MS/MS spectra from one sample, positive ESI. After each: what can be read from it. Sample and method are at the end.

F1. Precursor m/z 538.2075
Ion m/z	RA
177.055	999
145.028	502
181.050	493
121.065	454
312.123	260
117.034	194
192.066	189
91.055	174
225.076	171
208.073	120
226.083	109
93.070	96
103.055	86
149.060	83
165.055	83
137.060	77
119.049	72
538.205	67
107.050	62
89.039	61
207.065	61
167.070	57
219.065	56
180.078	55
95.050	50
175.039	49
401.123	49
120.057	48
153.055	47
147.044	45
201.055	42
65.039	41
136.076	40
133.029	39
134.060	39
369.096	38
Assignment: Ion formula C29H32NO9+; adduct and structure open. (p = 0.99). Energy setting: 27.5.
Peak formulas, by exact mass: 65.039: C5H5+ | 89.039: C7H5+ | 91.055: C7H7+ | 93.070: C7H9+ | 95.050: C6H7O+ | 103.055: C8H7+ | 107.050: C7H7O+ | 117.034: C8H5O+ | 119.049: C8H7O+ | 121.065: C8H9O+ | 136.076: C8H10NO+ | 137.060: C8H9O2+ | 145.028: C9H5O2+ | 147.044: C9H7O2+ | 149.060: C9H9O2+ | 153.055: C8H9O3+ | 165.055: C9H9O3+ | 167.070: C9H11O3+ | 175.039: C10H7O3+ | 177.055: C10H9O3+ | 181.050: C9H9O4+ | 192.066: C10H10NO3+ | 201.055: C12H9O3+ | 207.065: C11H11O4+ | 208.073: C11H12O4+• | 219.065: C12H11O4+ | 225.076: C11H13O5+ | 226.083: C11H14O5+• | 312.123: C18H18NO4+ | 401.123: C21H21O8+ | 538.205: precursor

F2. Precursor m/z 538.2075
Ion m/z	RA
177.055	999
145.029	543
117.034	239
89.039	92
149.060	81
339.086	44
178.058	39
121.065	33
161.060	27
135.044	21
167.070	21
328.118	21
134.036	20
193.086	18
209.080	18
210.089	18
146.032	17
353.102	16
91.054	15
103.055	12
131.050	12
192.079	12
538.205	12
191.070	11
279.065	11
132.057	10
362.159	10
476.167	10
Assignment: Tentative composition C29H32NO9+. (p = 0.81). Energy setting: 27.5.
Peak formulas, by exact mass: 89.039: C7H5+ | 117.034: C8H5O+ | 145.029: C9H5O2+ | 149.060: C9H9O2+ | 177.055: C10H9O3+ | 339.086: C19H15O6+ | 538.205: precursor

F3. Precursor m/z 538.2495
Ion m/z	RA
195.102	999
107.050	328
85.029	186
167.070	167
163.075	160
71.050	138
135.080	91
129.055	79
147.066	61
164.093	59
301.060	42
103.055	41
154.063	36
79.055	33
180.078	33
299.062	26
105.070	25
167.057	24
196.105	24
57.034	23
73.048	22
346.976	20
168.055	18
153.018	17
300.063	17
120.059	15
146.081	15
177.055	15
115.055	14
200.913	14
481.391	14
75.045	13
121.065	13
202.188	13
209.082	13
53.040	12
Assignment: Likely formula C23H36O13 ([M+NH4]+, ion C23H40NO13+). (p = 0.99). Energy setting: 27.5.
Peak formulas, by exact mass: 71.050: C4H7O+ | 85.029: C4H5O2+ | 103.055: C8H7+ | 107.050: C7H7O+ | 129.055: C6H9O3+ | 135.080: C9H11O+ | 147.066: C6H11O4+ | 163.075: C10H11O2+ | 164.093: C6H14NO4+ | 167.070: C9H11O3+ | 195.102: C11H15O3+

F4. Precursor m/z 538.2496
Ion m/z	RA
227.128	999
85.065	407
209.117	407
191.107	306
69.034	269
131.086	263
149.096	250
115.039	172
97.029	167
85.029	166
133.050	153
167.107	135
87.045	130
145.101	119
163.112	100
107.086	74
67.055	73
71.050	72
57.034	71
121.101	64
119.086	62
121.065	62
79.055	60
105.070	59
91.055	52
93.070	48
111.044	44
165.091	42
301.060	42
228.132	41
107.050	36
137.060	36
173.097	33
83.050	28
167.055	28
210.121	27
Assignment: Likely formula C23H36O13 ([M+NH4]+, ion C23H40NO13+). (p = 0.99). Energy setting: 27.5.
Peak formulas, by exact mass: 57.034: C3H5O+ | 67.055: C5H7+ | 69.034: C4H5O+ | 71.050: C4H7O+ | 79.055: C6H7+ | 85.029: C4H5O2+ | 85.065: C5H9O+ | 87.045: C4H7O2+ | 91.055: C7H7+ | 93.070: C7H9+ | 97.029: C5H5O2+ | 105.070: C8H9+ | 107.086: C8H11+ | 111.044: C6H7O2+ | 115.039: C5H7O3+ | 119.086: C9H11+ | 121.065: C8H9O+ | 121.101: C9H13+ | 131.086: C10H11+ | 133.050: C5H9O4+ | 145.101: C11H13+ | 149.096: C10H13O+ | 163.112: C11H15O+ | 165.091: C10H13O2+ | 167.107: C10H15O2+ | 191.107: C12H15O2+ | 209.117: C12H17O3+ | 227.128: C12H19O4+
Candidates for C23H36O13 [M+NH4]+, with the chance of each: O=C(O)CC1CCC(=O)C1CC=CCCOC1OC(COC2OCC(O)(CO)C2O)C(O)C(O)C1O (in silico) 0.19 | something else 0.81

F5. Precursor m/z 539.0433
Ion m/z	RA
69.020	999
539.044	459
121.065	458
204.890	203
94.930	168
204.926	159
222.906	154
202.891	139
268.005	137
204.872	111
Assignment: Unknown. Energy setting: 27.5.

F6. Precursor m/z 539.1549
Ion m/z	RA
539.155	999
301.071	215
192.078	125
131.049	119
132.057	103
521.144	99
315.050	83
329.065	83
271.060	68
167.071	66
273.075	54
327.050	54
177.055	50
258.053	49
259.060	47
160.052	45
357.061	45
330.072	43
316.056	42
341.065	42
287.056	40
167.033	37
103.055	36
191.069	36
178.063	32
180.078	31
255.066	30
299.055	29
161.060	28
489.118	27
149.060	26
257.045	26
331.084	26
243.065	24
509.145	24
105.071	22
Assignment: Likely formula C28H26O11 ([M+H]+, ion C28H27O11+). (p = 1.00). Energy setting: 27.5.
Peak formulas, by exact mass: 103.055: C8H7+ | 105.071: C8H9+ | 131.049: C9H7O+ | 132.057: C9H8O+• | 149.060: C9H9O2+ | 160.052: C10H8O2+• | 161.060: C10H9O2+ | 167.033: C8H7O4+ | 167.071: C9H11O3+ | 177.055: C10H9O3+ | 178.063: C10H10O3+• | 180.078: C10H12O3+• | 192.078: C11H12O3+• | 243.065: C14H11O4+ | 255.066: C15H11O4+ | 257.045: C14H9O5+ | 258.053: C14H10O5+• | 259.060: C14H11O5+ | 271.060: C15H11O5+ | 287.056: C15H11O6+ | 299.055: C16H11O6+ | 301.071: C16H13O6+ | 315.050: C16H11O7+ | 327.050: C17H11O7+ | 329.065: C17H13O7+ | 357.061: C18H13O8+ | 489.118: C27H21O9+ | 509.145: C27H25O10+ | 521.144: C28H25O10+ | 539.155: precursor
Candidates for C28H26O11 [M+H]+, with the chance of each: 5-MethoxyanthocercinA, COc1ccc(-c2coc3c4c(c(OC)cc3c2=O)OC(c2cc(OC)c(O)c(OC)c2)C(CO)O4)cc1O 0.09 | COc1cc(O)c2c(=O)cc(-c3cc(OC)c4c(c3)OC(c3cc(OC)c(O)c(OC)c3)C(CO)O4)oc2c1 (in silico) 0.04 | something else 0.87

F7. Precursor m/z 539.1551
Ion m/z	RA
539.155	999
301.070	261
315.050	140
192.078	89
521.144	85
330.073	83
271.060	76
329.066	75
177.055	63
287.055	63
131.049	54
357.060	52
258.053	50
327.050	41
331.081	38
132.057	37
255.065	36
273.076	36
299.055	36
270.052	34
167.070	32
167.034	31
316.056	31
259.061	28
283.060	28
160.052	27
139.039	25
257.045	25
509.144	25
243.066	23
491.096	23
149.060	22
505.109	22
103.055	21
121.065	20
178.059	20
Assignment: Ion formula C28H27O11+; adduct and structure open. (p = 1.00). Energy setting: 27.5.
Peak formulas, by exact mass: 103.055: C8H7+ | 121.065: C8H9O+ | 131.049: C9H7O+ | 132.057: C9H8O+• | 139.039: C7H7O3+ | 149.060: C9H9O2+ | 160.052: C10H8O2+• | 167.034: C8H7O4+ | 167.070: C9H11O3+ | 177.055: C10H9O3+ | 192.078: C11H12O3+• | 243.066: C14H11O4+ | 255.065: C15H11O4+ | 257.045: C14H9O5+ | 258.053: C14H10O5+• | 259.061: C14H11O5+ | 270.052: C15H10O5+• | 271.060: C15H11O5+ | 273.076: C15H13O5+ | 283.060: C16H11O5+ | 287.055: C15H11O6+ | 299.055: C16H11O6+ | 301.070: C16H13O6+ | 315.050: C16H11O7+ | 327.050: C17H11O7+ | 329.066: C17H13O7+ | 330.073: C17H14O7+• | 331.081: C17H15O7+ | 357.060: C18H13O8+ | 509.144: C27H25O10+ | 521.144: C28H25O10+ | 539.155: precursor

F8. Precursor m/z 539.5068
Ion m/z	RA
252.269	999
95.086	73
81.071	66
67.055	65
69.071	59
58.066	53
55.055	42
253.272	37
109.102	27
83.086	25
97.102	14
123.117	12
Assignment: No confident match or formula. Energy setting: 27.5.

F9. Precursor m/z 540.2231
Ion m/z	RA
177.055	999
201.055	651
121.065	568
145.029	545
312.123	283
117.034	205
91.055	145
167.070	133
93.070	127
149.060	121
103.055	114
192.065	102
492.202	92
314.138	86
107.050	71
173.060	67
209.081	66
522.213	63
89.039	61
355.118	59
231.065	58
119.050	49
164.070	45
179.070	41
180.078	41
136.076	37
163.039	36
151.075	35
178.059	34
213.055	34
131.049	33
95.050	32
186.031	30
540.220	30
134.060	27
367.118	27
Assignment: Ion formula C29H34NO9+; adduct and structure open. (p = 0.99). Energy setting: 27.5.
Peak formulas, by exact mass: 89.039: C7H5+ | 91.055: C7H7+ | 93.070: C7H9+ | 103.055: C8H7+ | 107.050: C7H7O+ | 117.034: C8H5O+ | 119.050: C8H7O+ | 121.065: C8H9O+ | 145.029: C9H5O2+ | 149.060: C9H9O2+ | 164.070: C9H10NO2+ | 167.070: C9H11O3+ | 173.060: C11H9O2+ | 177.055: C10H9O3+ | 179.070: C10H11O3+ | 201.055: C12H9O3+ | 209.081: C11H13O4+ | 231.065: C13H11O4+ | 312.123: C18H18NO4+ | 314.138: C18H20NO4+ | 355.118: C20H19O6+ | 492.202: C28H30NO7+ | 522.213: C29H32NO8+ | 540.220: precursor

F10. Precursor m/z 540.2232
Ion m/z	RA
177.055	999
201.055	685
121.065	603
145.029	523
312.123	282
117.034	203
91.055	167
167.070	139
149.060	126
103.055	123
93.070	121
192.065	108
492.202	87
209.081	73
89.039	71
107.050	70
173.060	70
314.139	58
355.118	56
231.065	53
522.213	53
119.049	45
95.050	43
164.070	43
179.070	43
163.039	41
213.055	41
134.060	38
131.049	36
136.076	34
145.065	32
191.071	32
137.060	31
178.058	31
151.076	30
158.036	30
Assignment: Ion formula C29H34NO9+; adduct and structure open. (p = 0.99). Energy setting: 27.5.
Peak formulas, by exact mass: 89.039: C7H5+ | 91.055: C7H7+ | 93.070: C7H9+ | 95.050: C6H7O+ | 103.055: C8H7+ | 107.050: C7H7O+ | 117.034: C8H5O+ | 119.049: C8H7O+ | 121.065: C8H9O+ | 145.029: C9H5O2+ | 149.060: C9H9O2+ | 163.039: C9H7O3+ | 164.070: C9H10NO2+ | 167.070: C9H11O3+ | 173.060: C11H9O2+ | 177.055: C10H9O3+ | 179.070: C10H11O3+ | 192.065: C10H10NO3+ | 201.055: C12H9O3+ | 209.081: C11H13O4+ | 213.055: C13H9O3+ | 231.065: C13H11O4+ | 312.123: C18H18NO4+ | 314.139: C18H20NO4+ | 355.118: C20H19O6+ | 492.202: C28H30NO7+ | 522.213: C29H32NO8+

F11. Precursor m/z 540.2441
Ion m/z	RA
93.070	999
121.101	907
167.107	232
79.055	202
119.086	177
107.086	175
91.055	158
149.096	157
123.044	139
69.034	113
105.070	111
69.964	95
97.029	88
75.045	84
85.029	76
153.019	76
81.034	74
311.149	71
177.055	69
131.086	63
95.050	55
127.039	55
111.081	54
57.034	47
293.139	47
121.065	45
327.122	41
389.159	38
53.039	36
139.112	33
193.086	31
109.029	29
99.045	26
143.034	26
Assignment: Likely formula C26H34O11 ([M+NH4]+, ion C26H38NO11+). (p = 0.99). Energy setting: 27.5.
Peak formulas, by exact mass: 57.034: C3H5O+ | 69.034: C4H5O+ | 75.045: C3H7O2+ | 79.055: C6H7+ | 81.034: C5H5O+ | 85.029: C4H5O2+ | 91.055: C7H7+ | 93.070: C7H9+ | 95.050: C6H7O+ | 97.029: C5H5O2+ | 105.070: C8H9+ | 107.086: C8H11+ | 111.081: C7H11O+ | 119.086: C9H11+ | 121.065: C8H9O+ | 121.101: C9H13+ | 123.044: C7H7O2+ | 127.039: C6H7O3+ | 131.086: C10H11+ | 149.096: C10H13O+ | 153.019: C7H5O4+ | 167.107: C10H15O2+ | 177.055: C10H9O3+ | 293.139: C16H21O5+ | 311.149: C16H23O6+

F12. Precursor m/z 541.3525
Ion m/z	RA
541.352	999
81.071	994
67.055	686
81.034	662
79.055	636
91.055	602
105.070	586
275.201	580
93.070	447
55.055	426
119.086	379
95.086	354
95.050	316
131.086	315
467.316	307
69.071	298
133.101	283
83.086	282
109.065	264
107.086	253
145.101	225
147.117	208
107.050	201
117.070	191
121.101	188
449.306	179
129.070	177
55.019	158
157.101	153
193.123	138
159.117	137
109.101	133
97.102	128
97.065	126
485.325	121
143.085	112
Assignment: Ion formula C33H49O6+; adduct and structure open. (p = 0.97). Energy setting: 27.5.
Peak formulas, by exact mass: 55.019: C3H3O+ | 55.055: C4H7+ | 67.055: C5H7+ | 69.071: C5H9+ | 79.055: C6H7+ | 81.034: C5H5O+ | 81.071: C6H9+ | 83.086: C6H11+ | 91.055: C7H7+ | 93.070: C7H9+ | 95.050: C6H7O+ | 95.086: C7H11+ | 97.065: C6H9O+ | 97.102: C7H13+ | 105.070: C8H9+ | 107.050: C7H7O+ | 107.086: C8H11+ | 109.065: C7H9O+ | 109.101: C8H13+ | 117.070: C9H9+ | 119.086: C9H11+ | 121.101: C9H13+ | 129.070: C10H9+ | 131.086: C10H11+ | 133.101: C10H13+ | 143.085: C11H11+ | 145.101: C11H13+ | 147.117: C11H15+ | 157.101: C12H13+ | 159.117: C12H15+ | 193.123: C12H17O2+ | 275.201: C18H27O2+ | 449.306: C30H41O3+ | 467.316: C30H43O4+ | 541.352: precursor

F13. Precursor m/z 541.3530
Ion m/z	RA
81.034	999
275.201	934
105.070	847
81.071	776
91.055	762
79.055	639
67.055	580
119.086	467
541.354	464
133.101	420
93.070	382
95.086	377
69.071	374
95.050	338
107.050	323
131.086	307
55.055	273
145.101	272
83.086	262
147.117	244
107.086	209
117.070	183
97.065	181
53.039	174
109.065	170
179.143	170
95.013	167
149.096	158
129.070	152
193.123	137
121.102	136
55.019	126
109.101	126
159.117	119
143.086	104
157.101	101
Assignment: Ion formula C33H49O6+; adduct and structure open. (p = 0.97). Energy setting: 27.5.
Peak formulas, by exact mass: 53.039: C4H5+ | 55.019: C3H3O+ | 55.055: C4H7+ | 67.055: C5H7+ | 69.071: C5H9+ | 79.055: C6H7+ | 81.034: C5H5O+ | 81.071: C6H9+ | 83.086: C6H11+ | 91.055: C7H7+ | 93.070: C7H9+ | 95.013: C5H3O2+ | 95.050: C6H7O+ | 95.086: C7H11+ | 97.065: C6H9O+ | 105.070: C8H9+ | 107.050: C7H7O+ | 107.086: C8H11+ | 109.065: C7H9O+ | 109.101: C8H13+ | 117.070: C9H9+ | 119.086: C9H11+ | 121.102: C9H13+ | 129.070: C10H9+ | 131.086: C10H11+ | 133.101: C10H13+ | 143.086: C11H11+ | 145.101: C11H13+ | 147.117: C11H15+ | 149.096: C10H13O+ | 157.101: C12H13+ | 159.117: C12H15+ | 179.143: C12H19O+ | 193.123: C12H17O2+ | 275.201: C18H27O2+ | 541.354: precursor

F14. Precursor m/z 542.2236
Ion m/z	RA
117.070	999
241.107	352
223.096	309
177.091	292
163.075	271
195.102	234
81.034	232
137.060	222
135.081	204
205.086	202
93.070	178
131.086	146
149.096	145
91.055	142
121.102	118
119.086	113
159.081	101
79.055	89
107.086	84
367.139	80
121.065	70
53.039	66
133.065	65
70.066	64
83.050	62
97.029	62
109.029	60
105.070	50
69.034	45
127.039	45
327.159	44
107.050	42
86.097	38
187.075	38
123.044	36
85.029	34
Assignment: Tentative composition C25H36NO12+. (p = 0.79). Energy setting: 27.5.
Peak formulas, by exact mass: 53.039: C4H5+ | 69.034: C4H5O+ | 79.055: C6H7+ | 81.034: C5H5O+ | 83.050: C5H7O+ | 91.055: C7H7+ | 93.070: C7H9+ | 97.029: C5H5O2+ | 105.070: C8H9+ | 107.050: C7H7O+ | 107.086: C8H11+ | 109.029: C6H5O2+ | 117.070: C9H9+ | 119.086: C9H11+ | 121.065: C8H9O+ | 121.102: C9H13+ | 127.039: C6H7O3+ | 131.086: C10H11+ | 133.065: C9H9O+ | 135.081: C9H11O+ | 137.060: C8H9O2+ | 149.096: C10H13O+ | 159.081: C11H11O+ | 163.075: C10H11O2+ | 177.091: C11H13O2+ | 195.102: C11H15O3+ | 205.086: C12H13O3+ | 223.096: C12H15O4+ | 241.107: C12H17O5+ | 327.159: C20H23O4+ | 367.139: C18H23O8+

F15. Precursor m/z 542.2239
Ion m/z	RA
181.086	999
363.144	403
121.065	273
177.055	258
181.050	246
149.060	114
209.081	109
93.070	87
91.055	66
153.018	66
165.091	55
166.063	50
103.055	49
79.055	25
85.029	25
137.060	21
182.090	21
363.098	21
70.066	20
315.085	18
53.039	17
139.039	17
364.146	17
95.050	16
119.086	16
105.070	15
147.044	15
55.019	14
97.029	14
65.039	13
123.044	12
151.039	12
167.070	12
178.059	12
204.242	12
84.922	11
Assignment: Likely formula C25H32O12 ([M+NH4]+, ion C25H36NO12+). (p = 0.98). Energy setting: 27.5.
Peak formulas, by exact mass: 91.055: C7H7+ | 93.070: C7H9+ | 103.055: C8H7+ | 121.065: C8H9O+ | 149.060: C9H9O2+ | 153.018: C7H5O4+ | 165.091: C10H13O2+ | 177.055: C10H9O3+ | 181.050: C9H9O4+ | 181.086: C10H13O3+ | 209.081: C11H13O4+ | 363.144: C19H23O7+
Candidates for C25H32O12 [M+NH4]+, with the chance of each: COc1cc(C(C)C(=O)c2cc(OC)c(OC3OC(CO)C(O)C(O)C3O)c(OC)c2)cc(OC)c1O (in silico) 0.05 | COc1cc(C(=O)C(C)c2cc(OC)c(OC3OC(CO)C(O)C(O)C3O)c(OC)c2)cc(OC)c1O (in silico) 0.05 | something else 0.90

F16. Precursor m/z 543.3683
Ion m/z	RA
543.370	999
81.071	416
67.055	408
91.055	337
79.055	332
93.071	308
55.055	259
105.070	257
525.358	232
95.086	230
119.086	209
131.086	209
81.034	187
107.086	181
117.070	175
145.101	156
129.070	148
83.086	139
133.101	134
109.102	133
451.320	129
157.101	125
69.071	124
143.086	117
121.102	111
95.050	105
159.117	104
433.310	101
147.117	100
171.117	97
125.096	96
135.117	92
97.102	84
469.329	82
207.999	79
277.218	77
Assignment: Ion formula C33H51O6+; adduct and structure open. (p = 0.98). Energy setting: 27.5.
Peak formulas, by exact mass: 55.055: C4H7+ | 67.055: C5H7+ | 69.071: C5H9+ | 79.055: C6H7+ | 81.034: C5H5O+ | 81.071: C6H9+ | 83.086: C6H11+ | 91.055: C7H7+ | 93.071: C7H9+ | 95.050: C6H7O+ | 95.086: C7H11+ | 97.102: C7H13+ | 105.070: C8H9+ | 107.086: C8H11+ | 109.102: C8H13+ | 117.070: C9H9+ | 119.086: C9H11+ | 121.102: C9H13+ | 125.096: C8H13O+ | 129.070: C10H9+ | 131.086: C10H11+ | 133.101: C10H13+ | 135.117: C10H15+ | 143.086: C11H11+ | 145.101: C11H13+ | 147.117: C11H15+ | 157.101: C12H13+ | 159.117: C12H15+ | 171.117: C13H15+ | 277.218: C18H29O2+ | 433.310: C30H41O2+ | 451.320: C30H43O3+ | 525.358: C33H49O5+ | 543.370: precursor

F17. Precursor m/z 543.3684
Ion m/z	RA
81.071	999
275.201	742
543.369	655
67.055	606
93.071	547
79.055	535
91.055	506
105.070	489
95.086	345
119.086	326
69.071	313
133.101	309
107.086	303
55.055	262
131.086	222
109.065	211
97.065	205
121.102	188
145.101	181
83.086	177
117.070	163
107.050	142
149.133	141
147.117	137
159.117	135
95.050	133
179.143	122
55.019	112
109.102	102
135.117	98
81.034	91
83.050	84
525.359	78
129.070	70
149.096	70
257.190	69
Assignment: Ion formula C33H51O6+; adduct and structure open. (p = 0.95). Energy setting: 27.5.
Peak formulas, by exact mass: 55.019: C3H3O+ | 55.055: C4H7+ | 67.055: C5H7+ | 69.071: C5H9+ | 79.055: C6H7+ | 81.034: C5H5O+ | 81.071: C6H9+ | 83.050: C5H7O+ | 83.086: C6H11+ | 91.055: C7H7+ | 93.071: C7H9+ | 95.050: C6H7O+ | 95.086: C7H11+ | 97.065: C6H9O+ | 105.070: C8H9+ | 107.050: C7H7O+ | 107.086: C8H11+ | 109.065: C7H9O+ | 109.102: C8H13+ | 117.070: C9H9+ | 119.086: C9H11+ | 121.102: C9H13+ | 129.070: C10H9+ | 131.086: C10H11+ | 133.101: C10H13+ | 135.117: C10H15+ | 145.101: C11H13+ | 147.117: C11H15+ | 149.096: C10H13O+ | 149.133: C11H17+ | 159.117: C12H15+ | 179.143: C12H19O+ | 257.190: C18H25O+ | 275.201: C18H27O2+ | 525.359: C33H49O5+ | 543.369: precursor

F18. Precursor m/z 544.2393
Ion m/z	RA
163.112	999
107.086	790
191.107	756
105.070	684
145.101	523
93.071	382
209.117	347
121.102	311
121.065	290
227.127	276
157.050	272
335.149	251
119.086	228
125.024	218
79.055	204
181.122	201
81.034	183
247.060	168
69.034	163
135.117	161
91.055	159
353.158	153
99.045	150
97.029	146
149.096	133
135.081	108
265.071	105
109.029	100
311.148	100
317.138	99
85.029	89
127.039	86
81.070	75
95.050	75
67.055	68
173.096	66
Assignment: Likely formula C25H34O12 ([M+NH4]+, ion C25H38NO12+). (p = 0.99). Energy setting: 27.5.
Peak formulas, by exact mass: 67.055: C5H7+ | 69.034: C4H5O+ | 79.055: C6H7+ | 81.034: C5H5O+ | 81.070: C6H9+ | 85.029: C4H5O2+ | 91.055: C7H7+ | 93.071: C7H9+ | 95.050: C6H7O+ | 97.029: C5H5O2+ | 99.045: C5H7O2+ | 105.070: C8H9+ | 107.086: C8H11+ | 109.029: C6H5O2+ | 119.086: C9H11+ | 121.065: C8H9O+ | 121.102: C9H13+ | 125.024: C6H5O3+ | 127.039: C6H7O3+ | 135.081: C9H11O+ | 135.117: C10H15+ | 145.101: C11H13+ | 149.096: C10H13O+ | 157.050: C7H9O4+ | 163.112: C11H15O+ | 173.096: C12H13O+ | 181.122: C11H17O2+ | 191.107: C12H15O2+ | 209.117: C12H17O3+ | 227.127: C12H19O4+ | 247.060: C13H11O5+ | 265.071: C13H13O6+ | 317.138: C18H21O5+ | 335.149: C18H23O6+

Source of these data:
Study organism: Persicaria chinensis
Acquired on: Q Exactive
Data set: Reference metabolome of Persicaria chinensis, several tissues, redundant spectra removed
